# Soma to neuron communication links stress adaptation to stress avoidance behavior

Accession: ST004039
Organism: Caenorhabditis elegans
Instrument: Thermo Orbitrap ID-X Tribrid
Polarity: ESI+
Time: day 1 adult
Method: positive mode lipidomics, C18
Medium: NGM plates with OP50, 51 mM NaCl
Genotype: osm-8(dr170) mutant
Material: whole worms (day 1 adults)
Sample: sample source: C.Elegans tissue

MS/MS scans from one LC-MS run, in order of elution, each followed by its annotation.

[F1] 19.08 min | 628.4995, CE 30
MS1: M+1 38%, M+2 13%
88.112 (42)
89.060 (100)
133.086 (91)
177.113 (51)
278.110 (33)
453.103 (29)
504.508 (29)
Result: Ion formula C32H70NO10+; adduct and structure open. Class: Organooxygen compounds. Confidence 0.96.
Peak assignments: 177.113: C8H17O4+; 133.086: C6H13O3+; 89.060: C4H9O2+

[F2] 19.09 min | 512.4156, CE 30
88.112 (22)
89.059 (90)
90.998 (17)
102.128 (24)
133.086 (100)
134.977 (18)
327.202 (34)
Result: Ion formula C26H58NO8+; adduct and structure open. Class: Organooxygen compounds. Confidence 0.99.
Peak assignments: 133.086: C6H13O3+; 89.059: C4H9O2+

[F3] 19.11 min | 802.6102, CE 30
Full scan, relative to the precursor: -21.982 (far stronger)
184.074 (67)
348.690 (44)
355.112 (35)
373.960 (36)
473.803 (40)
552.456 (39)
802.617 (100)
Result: Unassigned.

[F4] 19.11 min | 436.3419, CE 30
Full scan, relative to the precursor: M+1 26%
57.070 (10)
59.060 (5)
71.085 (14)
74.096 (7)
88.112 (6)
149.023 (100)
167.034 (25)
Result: C26H46NO4+; most likely C26H42O4 as [M+NH4]+. No structure assigned. Confidence 0.97.
Peak assignments: 167.034: C8H7O4+; 149.023: C8H5O3+; 71.085: C5H11+; 57.070: C4H9+

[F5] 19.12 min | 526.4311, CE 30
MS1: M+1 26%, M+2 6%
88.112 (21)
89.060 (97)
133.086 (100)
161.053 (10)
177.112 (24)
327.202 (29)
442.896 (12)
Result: Ion formula C27H60NO8+; adduct and structure open. Confidence 0.99.

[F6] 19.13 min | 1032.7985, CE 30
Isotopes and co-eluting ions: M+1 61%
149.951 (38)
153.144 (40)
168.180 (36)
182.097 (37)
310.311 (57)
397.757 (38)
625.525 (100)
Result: Not annotated.

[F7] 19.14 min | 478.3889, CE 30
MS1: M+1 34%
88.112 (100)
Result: Ion formula C29H52NO4+; adduct and structure open. Confidence 0.97.
Peak assignments: 88.112: C5H14N+

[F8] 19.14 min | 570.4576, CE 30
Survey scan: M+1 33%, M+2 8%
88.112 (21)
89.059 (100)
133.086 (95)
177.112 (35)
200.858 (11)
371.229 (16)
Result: Ion formula C29H64NO9+; adduct and structure open. Confidence 0.97.
Peak assignments: 177.112: C8H17O4+; 133.086: C6H13O3+; 89.059: C4H9O2+

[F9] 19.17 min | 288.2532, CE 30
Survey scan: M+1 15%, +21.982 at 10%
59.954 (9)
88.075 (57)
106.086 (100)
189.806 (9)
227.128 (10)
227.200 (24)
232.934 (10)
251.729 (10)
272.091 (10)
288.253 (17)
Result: [M+H]+ of C16H33NO3: Lauryl diethanolamide, CCCCCCCCCCCC(=O)N(CCO)CCO, or an isomer much like it. Class: Fatty Acyls. Confidence 0.96.
Peak assignments: 288.253: C16H34NO3+ precursor; 227.200: C14H27O2+ loss of C2H7NO; 106.086: C4H12NO2+; 88.075: C4H10NO+
Structure candidates for C16H33NO3 [M+H]+, most likely first: 0.15 Lauryl diethanolamide, CCCCCCCCCCCC(=O)N(CCO)CCO; 0.85 something else

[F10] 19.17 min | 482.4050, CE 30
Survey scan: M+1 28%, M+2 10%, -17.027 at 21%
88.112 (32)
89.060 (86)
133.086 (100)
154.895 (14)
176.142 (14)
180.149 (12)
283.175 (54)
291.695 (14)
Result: Ion formula C25H56NO7+; adduct and structure open. Class: Organooxygen compounds. Confidence 0.98.
Peak assignments: 283.175: C12H27O7+

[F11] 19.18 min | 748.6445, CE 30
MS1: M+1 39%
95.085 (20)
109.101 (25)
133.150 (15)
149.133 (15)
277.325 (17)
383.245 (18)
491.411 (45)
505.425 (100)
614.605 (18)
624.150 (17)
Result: Lipid: TG 43:3 (C46H82O6, [M+NH4]+).
Peak assignments: 505.425: C32H57O4+; 109.101: C8H13+; 95.085: C7H11+

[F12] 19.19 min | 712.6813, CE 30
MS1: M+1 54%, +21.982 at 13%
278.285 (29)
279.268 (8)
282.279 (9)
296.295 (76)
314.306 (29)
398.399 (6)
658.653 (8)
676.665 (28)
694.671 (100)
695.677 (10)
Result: C44H90NO5+; most likely C44H89NO5 as [M+H]+. No structure assigned. Class: Sphingolipids. Confidence 0.99.
Peak assignments: 694.671: C44H88NO4+ loss of H2O; 398.399: C25H52NO2+; 314.306: C19H40NO2+; 296.295: C19H38NO+; 282.279: C18H36NO+; 279.268: C19H35O+

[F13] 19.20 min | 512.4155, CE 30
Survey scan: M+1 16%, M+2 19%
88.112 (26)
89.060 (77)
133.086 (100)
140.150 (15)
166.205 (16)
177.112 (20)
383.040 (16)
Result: Ion formula C26H58NO8+; adduct and structure open. Confidence 0.99.
Peak assignments: 177.112: C8H17O4+; 133.086: C6H13O3+; 89.060: C4H9O2+

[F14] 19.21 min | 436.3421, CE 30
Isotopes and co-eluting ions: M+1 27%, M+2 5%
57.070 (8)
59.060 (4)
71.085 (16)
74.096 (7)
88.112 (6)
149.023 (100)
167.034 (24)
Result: C26H46NO4+; most likely C26H42O4 as [M+NH4]+. No structure assigned. Class: Benzene and substituted derivatives. Confidence 0.97.
Peak assignments: 167.034: C8H7O4+; 149.023: C8H5O3+; 71.085: C5H11+; 57.070: C4H9+

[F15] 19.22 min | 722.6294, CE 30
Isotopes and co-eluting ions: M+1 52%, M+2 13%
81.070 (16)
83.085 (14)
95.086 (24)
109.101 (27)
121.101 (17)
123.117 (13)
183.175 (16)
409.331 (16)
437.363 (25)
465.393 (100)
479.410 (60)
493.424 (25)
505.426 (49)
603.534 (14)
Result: triacylglycerol; TG 41:2; C44H80O6; [M+NH4]+.
Peak assignments: 603.534: C39H71O4+; 493.424: C31H57O4+; 479.410: C30H55O4+; 465.393: C29H53O4+; 409.331: C25H45O4+; 183.175: C12H23O+; 123.117: C9H15+; 121.101: C9H13+; 109.101: C8H13+; 95.086: C7H11+; 83.085: C6H11+; 81.070: C6H9+

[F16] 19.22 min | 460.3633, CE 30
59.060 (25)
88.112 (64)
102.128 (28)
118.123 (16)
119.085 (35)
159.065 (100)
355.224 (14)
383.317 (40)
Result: Ion formula C25H50NO6+; adduct and structure open. Confidence 0.96.
Peak assignments: 159.065: C7H11O4+; 119.085: C9H11+

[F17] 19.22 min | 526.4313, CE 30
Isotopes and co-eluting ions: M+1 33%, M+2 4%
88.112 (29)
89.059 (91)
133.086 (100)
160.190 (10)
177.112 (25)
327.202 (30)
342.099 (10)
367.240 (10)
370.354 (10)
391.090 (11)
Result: Ion formula C27H60NO8+; adduct and structure open. Class: Organooxygen compounds. Confidence 0.99.

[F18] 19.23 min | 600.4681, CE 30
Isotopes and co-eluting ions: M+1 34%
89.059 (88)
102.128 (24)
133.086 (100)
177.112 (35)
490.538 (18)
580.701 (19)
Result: Ion formula C30H66NO10+; adduct and structure open. Class: Organooxygen compounds. Confidence 0.99.
Peak assignments: 177.112: C8H17O4+; 133.086: C6H13O3+; 89.059: C4H9O2+

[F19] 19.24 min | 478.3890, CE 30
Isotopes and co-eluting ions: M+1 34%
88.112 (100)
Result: Ion formula C29H52NO4+; adduct and structure open. Class: Steroids and steroid derivatives. Confidence 0.92.
Peak assignments: 88.112: C5H14N+

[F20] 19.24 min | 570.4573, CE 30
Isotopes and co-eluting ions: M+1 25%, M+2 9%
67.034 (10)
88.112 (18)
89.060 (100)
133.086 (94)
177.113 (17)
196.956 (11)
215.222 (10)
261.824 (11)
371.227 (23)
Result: C29H64NO9+; most likely C29H60O9 as [M+NH4]+. No structure assigned. Class: Organooxygen compounds. Confidence 0.93.
Peak assignments: 371.227: C16H35O9+; 177.113: C8H17O4+; 133.086: C6H13O3+; 89.060: C4H9O2+
Structure candidates for C29H60O9 [M+NH4]+, most likely first: 0.26 CCCCCCCCCCCC(C)OCCOCCOCCOCCOCCOCCOCCOCCO; 0.14 CCCCCCCCCCCCCOCCOCCOCCOCCOCCOCCOCCOCCO; 0.04 CCCCCCCCCCC(CC)OCCOCCOCCOCCOCCOCCOCCOCCO (in silico); 0.03 CCCCCCC(CCCCCC)OCCOCCOCCOCCOCCOCCOCCOCCO (in silico); 0.53 something else

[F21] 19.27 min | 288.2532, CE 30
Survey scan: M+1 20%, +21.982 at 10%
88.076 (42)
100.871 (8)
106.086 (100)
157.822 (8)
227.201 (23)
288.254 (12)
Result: [M+H]+ of C16H33NO3: Lauryl diethanolamide, CCCCCCCCCCCC(=O)N(CCO)CCO, or an isomer much like it. Class: Fatty Acyls. Confidence 0.99.
Peak assignments: 288.254: C16H34NO3+ precursor; 227.201: C14H27O2+ loss of C2H7NO; 106.086: C4H12NO2+; 88.076: C4H10NO+
Structure candidates for C16H33NO3 [M+H]+, most likely first: 0.16 Lauryl diethanolamide, CCCCCCCCCCCC(=O)N(CCO)CCO; 0.84 something else

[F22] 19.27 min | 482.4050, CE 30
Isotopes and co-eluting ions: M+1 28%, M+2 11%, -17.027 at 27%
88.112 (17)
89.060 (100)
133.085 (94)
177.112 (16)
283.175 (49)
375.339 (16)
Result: C25H56NO7+; most likely C25H52O7 as [M+NH4]+. No structure assigned. Confidence 0.93.
Peak assignments: 283.175: C12H27O7+
Structure candidates for C25H52O7 [M+NH4]+, most likely first: 0.28 CCCCCCCCCCCCCOCCOCCOCCOCCOCCOCCO; 0.06 CCCCCCCCCCCC(C)OCCOCCOCCOCCOCCOCCO (in silico); 0.66 something else

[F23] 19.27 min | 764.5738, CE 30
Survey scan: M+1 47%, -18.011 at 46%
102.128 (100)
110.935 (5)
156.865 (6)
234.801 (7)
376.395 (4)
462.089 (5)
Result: Unassigned.

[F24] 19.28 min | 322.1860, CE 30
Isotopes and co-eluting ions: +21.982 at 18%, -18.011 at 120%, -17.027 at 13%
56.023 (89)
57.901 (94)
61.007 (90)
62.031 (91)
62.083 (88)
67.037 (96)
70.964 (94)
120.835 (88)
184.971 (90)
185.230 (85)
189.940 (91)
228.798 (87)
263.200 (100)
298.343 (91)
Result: Not annotated.

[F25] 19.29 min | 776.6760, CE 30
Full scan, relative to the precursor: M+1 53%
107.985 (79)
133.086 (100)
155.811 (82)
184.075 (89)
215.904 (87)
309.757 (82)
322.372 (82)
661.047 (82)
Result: Unassigned.

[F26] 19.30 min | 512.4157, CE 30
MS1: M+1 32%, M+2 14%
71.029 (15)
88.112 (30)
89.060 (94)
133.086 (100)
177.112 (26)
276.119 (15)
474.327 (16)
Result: Ion formula C26H58NO8+; adduct and structure open. Class: Organooxygen compounds. Confidence 0.99.
Peak assignments: 177.112: C8H17O4+; 133.086: C6H13O3+; 89.060: C4H9O2+

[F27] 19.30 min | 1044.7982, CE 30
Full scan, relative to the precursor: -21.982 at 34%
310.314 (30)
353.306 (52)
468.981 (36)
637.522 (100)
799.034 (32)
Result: No annotation.

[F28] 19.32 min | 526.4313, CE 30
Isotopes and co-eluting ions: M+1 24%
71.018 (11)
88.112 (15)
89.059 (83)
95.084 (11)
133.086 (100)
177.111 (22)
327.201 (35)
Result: C27H60NO8+; most likely C27H56O8 as [M+NH4]+. No structure assigned. Class: Organooxygen compounds. Confidence 0.97.
Peak assignments: 327.201: C14H31O8+
Structure candidates for C27H56O8 [M+NH4]+, most likely first: 0.19 CCCCCCCCCCCCCOCCOCCOCCOCCOCCOCCOCCO; 0.10 CCCCCCCCCCCC(C)OCCOCCOCCOCCOCCOCCOCCO (in silico); 0.71 something else

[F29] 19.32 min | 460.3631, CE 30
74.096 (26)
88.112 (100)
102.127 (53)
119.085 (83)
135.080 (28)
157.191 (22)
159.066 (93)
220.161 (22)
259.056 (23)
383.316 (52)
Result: Ion formula C25H50NO6+; adduct and structure open. Confidence 0.96.
Peak assignments: 383.316: C23H43O4+ loss of C2H7NO2; 135.080: C9H11O+; 119.085: C9H11+

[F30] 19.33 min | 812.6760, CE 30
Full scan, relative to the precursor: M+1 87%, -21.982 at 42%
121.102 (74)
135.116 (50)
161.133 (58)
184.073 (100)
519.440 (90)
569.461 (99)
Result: Unknown.

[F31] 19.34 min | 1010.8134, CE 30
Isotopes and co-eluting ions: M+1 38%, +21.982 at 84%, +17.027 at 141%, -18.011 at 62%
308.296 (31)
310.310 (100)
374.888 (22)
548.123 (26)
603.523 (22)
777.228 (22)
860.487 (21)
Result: Not annotated.

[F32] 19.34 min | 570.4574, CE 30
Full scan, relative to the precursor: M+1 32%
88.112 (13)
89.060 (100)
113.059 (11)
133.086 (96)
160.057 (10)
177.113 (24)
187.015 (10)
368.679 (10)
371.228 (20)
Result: C29H64NO9+; most likely C29H60O9 as [M+NH4]+. No structure assigned. Class: Organooxygen compounds. Confidence 0.93.
Peak assignments: 177.113: C8H17O4+; 133.086: C6H13O3+; 113.059: C6H9O2+; 89.060: C4H9O2+
Structure candidates for C29H60O9 [M+NH4]+, most likely first: 0.26 CCCCCCCCCCCC(C)OCCOCCOCCOCCOCCOCCOCCOCCO; 0.14 CCCCCCCCCCCCCOCCOCCOCCOCCOCCOCCOCCOCCO; 0.04 CCCCCCCCCCC(CC)OCCOCCOCCOCCOCCOCCOCCOCCO (in silico); 0.03 CCCCCCC(CCCCCC)OCCOCCOCCOCCOCCOCCOCCOCCO (in silico); 0.53 something else

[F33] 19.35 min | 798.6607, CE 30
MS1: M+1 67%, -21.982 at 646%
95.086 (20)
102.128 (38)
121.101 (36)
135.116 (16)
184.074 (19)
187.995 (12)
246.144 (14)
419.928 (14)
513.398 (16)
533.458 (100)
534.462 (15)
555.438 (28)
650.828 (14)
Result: Ion formula C50H88NO6+; adduct and structure open. Confidence 1.00.
Peak assignments: 555.438: C36H59O4+; 533.458: C37H59NO+•; 135.116: C10H15+; 121.101: C9H13+; 95.086: C7H11+
